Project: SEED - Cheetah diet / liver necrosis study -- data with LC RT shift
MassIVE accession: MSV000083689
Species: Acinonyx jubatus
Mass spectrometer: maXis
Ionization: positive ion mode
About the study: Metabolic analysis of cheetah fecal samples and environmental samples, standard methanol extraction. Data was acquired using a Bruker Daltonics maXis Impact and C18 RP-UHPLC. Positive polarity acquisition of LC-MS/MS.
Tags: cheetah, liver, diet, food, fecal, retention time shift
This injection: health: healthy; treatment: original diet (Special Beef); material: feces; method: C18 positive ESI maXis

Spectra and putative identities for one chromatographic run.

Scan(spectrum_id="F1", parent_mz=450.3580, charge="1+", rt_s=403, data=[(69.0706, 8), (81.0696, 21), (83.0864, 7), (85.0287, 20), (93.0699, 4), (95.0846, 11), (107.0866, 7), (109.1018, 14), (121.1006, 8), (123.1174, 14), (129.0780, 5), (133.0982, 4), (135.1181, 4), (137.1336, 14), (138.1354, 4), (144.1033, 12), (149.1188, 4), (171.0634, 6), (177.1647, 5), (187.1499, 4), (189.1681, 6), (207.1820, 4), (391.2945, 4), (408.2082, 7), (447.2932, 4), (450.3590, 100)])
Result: Ion formula C27H48NO4+; adduct and structure open. Likely class: Prenol lipids.
Fragment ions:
  m/z 69.0706 C5H9+
  m/z 81.0696 C6H9+
  m/z 83.0864 C6H11+
  m/z 85.0287 C4H5O2+
  m/z 93.0699 C7H9+
  m/z 95.0846 C7H11+
  m/z 107.0866 C8H11+
  m/z 109.1018 C8H13+
  m/z 121.1006 C9H13+
  m/z 123.1174 C9H15+
  m/z 177.1647 C13H21+
  m/z 450.3590 C27H48NO4+ precursor

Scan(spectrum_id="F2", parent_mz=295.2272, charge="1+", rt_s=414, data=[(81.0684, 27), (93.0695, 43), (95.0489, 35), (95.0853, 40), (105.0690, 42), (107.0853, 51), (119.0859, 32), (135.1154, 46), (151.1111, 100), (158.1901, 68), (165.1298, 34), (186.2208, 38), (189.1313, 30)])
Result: Likely formula C18H30O3 ([M+H]+, ion C18H31O3+).
Fragment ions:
  m/z 93.0695 C7H9+
  m/z 95.0489 C6H7O+
  m/z 95.0853 C7H11+
  m/z 105.0690 C8H9+
  m/z 107.0853 C8H11+
  m/z 119.0859 C9H11+
  m/z 151.1111 C10H15O+

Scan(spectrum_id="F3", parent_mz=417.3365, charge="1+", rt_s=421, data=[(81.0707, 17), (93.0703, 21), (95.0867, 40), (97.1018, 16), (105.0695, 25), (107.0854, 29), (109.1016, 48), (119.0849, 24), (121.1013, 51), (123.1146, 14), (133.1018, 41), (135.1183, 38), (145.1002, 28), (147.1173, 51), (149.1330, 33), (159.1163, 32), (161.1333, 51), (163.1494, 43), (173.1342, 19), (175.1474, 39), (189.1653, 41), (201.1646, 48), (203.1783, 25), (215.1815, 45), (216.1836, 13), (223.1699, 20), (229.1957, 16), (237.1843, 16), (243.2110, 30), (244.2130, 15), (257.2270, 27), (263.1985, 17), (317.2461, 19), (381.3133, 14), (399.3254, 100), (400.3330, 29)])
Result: Ion formula C27H45O3+; adduct and structure open. Likely class: Steroids and steroid derivatives.
Fragment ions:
  m/z 81.0707 C6H9+
  m/z 93.0703 C7H9+
  m/z 97.1018 C7H13+
  m/z 105.0695 C8H9+
  m/z 107.0854 C8H11+
  m/z 109.1016 C8H13+
  m/z 119.0849 C9H11+
  m/z 121.1013 C9H13+
  m/z 133.1018 C10H13+
  m/z 147.1173 C11H15+
  m/z 149.1330 C11H17+
  m/z 159.1163 C12H15+
  m/z 161.1333 C12H17+
  m/z 175.1474 C13H19+
  m/z 201.1646 C15H21+
  m/z 223.1699 C14H23O2+
  m/z 229.1957 C17H25+
  m/z 237.1843 C15H25O2+
  m/z 243.2110 C18H27+
  m/z 257.2270 C19H29+
  m/z 399.3254 C27H43O2+ (H2O lost)
  m/z 400.3330 C27H44O2+•

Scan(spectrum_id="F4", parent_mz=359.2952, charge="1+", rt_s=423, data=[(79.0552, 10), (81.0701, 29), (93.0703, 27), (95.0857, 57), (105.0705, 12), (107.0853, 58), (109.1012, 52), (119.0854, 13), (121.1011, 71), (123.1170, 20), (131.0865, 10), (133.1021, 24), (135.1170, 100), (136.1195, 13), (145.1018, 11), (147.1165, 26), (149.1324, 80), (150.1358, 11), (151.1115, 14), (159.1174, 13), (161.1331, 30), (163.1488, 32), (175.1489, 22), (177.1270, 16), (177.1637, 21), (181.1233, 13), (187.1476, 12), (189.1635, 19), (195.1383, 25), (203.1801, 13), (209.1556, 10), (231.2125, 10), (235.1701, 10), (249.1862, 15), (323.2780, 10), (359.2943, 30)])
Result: Ion formula C24H39O2+; adduct and structure open. Likely class: Steroids and steroid derivatives.
Fragment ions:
  m/z 79.0552 C6H7+
  m/z 81.0701 C6H9+
  m/z 93.0703 C7H9+
  m/z 95.0857 C7H11+
  m/z 105.0705 C8H9+
  m/z 107.0853 C8H11+
  m/z 109.1012 C8H13+
  m/z 119.0854 C9H11+
  m/z 121.1011 C9H13+
  m/z 123.1170 C9H15+
  m/z 131.0865 C10H11+
  m/z 133.1021 C10H13+
  m/z 135.1170 C10H15+
  m/z 145.1018 C11H13+
  m/z 147.1165 C11H15+
  m/z 149.1324 C11H17+
  m/z 151.1115 C10H15O+
  m/z 159.1174 C12H15+
  m/z 161.1331 C12H17+
  m/z 163.1488 C12H19+
  m/z 175.1489 C13H19+
  m/z 177.1270 C12H17O+
  m/z 177.1637 C13H21+
  m/z 181.1233 C11H17O2+
  m/z 187.1476 C14H19+
  m/z 189.1635 C14H21+
  m/z 195.1383 C12H19O2+
  m/z 203.1801 C15H23+
  m/z 235.1701 C15H23O2+
  m/z 359.2943 C24H39O2+ precursor

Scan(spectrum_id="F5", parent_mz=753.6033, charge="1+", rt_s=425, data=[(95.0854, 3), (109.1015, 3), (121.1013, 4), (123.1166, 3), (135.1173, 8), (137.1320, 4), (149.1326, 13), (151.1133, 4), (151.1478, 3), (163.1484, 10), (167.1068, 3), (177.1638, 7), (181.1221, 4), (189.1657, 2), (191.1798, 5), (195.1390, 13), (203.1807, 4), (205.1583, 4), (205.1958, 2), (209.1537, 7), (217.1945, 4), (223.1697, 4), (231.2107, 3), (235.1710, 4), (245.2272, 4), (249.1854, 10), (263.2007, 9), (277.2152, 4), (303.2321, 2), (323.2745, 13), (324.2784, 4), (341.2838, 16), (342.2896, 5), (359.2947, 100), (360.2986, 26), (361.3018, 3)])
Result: Ion formula C48H81O6+; adduct and structure open. Likely class: Steroids and steroid derivatives.
Fragment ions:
  m/z 135.1173 C10H15+
  m/z 137.1320 C10H17+
  m/z 149.1326 C11H17+
  m/z 163.1484 C12H19+
  m/z 177.1638 C13H21+
  m/z 181.1221 C11H17O2+
  m/z 191.1798 C14H23+
  m/z 195.1390 C12H19O2+
  m/z 209.1537 C13H21O2+
  m/z 249.1854 C16H25O2+
  m/z 263.2007 C17H27O2+
  m/z 323.2745 C24H35+
  m/z 341.2838 C24H37O+
  m/z 359.2947 C24H39O2+

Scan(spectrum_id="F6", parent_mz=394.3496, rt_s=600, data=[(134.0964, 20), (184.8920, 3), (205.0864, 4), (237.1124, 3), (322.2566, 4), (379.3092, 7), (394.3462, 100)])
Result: No annotation.

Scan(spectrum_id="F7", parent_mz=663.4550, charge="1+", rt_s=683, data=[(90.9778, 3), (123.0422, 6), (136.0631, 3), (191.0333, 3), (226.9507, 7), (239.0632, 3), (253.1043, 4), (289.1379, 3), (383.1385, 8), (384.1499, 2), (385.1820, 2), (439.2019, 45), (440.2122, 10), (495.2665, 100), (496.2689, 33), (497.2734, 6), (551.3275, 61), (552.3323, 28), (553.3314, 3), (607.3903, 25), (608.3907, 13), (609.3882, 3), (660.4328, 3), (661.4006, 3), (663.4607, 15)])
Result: Level 2: Tris(2,4-di-tert-butylphenyl)phosphate | C42H63O4P | [M+H]+ | CC(C)(C)c1ccc(OP(=O)(Oc2ccc(C(C)(C)C)cc2C(C)(C)C)Oc2ccc(C(C)(C)C)cc2C(C)(C)C)c(C(C)(C)C)c1. Class: Organic acids and derivatives / Organic phosphoric acids and derivatives.
Fragment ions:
  m/z 440.2122 C26H33O4P+•
  m/z 495.2665 C30H40O4P+
  m/z 551.3275 C34H48O4P+
  m/z 607.3903 C38H56O4P+ (C4H8 lost)
  m/z 663.4607 C42H64O4P+ precursor
